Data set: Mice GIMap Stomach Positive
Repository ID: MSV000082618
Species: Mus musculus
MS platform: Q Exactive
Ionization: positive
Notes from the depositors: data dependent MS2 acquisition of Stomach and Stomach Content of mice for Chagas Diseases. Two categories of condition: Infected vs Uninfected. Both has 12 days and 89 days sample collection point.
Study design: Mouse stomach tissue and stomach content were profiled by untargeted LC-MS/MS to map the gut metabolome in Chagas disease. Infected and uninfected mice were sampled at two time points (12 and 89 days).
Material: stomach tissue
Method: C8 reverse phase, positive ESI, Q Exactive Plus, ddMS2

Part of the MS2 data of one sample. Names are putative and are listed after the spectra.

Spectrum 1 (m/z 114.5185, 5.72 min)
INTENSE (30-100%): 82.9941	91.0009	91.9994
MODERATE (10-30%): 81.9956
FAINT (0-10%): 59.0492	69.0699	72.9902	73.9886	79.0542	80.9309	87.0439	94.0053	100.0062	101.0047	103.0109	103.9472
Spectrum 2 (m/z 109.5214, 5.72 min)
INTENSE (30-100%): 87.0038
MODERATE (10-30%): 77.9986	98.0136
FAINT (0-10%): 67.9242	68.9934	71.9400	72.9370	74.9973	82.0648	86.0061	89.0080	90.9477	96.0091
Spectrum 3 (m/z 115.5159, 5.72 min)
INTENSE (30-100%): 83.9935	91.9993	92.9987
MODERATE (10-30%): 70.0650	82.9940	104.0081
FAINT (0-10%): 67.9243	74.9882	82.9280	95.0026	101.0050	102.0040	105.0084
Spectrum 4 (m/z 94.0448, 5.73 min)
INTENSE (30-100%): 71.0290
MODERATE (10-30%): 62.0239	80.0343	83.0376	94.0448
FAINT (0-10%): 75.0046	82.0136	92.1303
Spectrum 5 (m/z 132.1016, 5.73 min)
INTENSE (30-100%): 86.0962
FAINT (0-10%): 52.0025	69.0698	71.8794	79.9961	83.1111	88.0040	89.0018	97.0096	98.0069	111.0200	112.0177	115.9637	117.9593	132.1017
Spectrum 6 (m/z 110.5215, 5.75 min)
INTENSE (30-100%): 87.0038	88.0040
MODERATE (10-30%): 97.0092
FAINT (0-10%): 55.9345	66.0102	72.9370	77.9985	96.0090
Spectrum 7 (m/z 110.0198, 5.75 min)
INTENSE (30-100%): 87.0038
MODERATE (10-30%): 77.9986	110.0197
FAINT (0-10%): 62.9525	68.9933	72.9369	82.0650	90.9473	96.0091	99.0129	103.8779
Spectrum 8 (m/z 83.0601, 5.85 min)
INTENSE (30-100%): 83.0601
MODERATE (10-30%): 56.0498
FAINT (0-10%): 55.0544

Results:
1 (114.5185): No confident match or formula.
2 (109.5214): Unknown.
3 (115.5159): Unknown.
4 (94.0448): No annotation.
5 (132.1016): Likely formula C6H13NO2 ([M+H]+, ion C6H14NO2+). Likely class: Carboxylic acids and derivatives.
Possible structures for C6H13NO2 [M+H]+ (probability): Leucine, CC(C)CC(N)C(=O)O 0.13; Isoleucine, CCC(C)C(N)C(=O)O 0.06; Norleucine, CCCCC(N)C(=O)O 0.04; something else 0.77
6 (110.5215): Not annotated.
7 (110.0198): No confident match or formula.
8 (83.0601): Likely formula C4H6N2 ([M+H]+, ion C4H7N2+).
Possible structures for C4H6N2 [M+H]+ (probability): Fomepizole, Cc1cn[nH]c1 0.25; 4-methylimidazole, Cc1cnc[nH]1 0.05; N-methylpyrazole, Cn1cccn1 0.04; 5-methyl-1H-pyrazole, Cc1ccn[nH]1 0.03; 1-Methylimidazole, Cn1ccnc1 0.03; something else 0.60
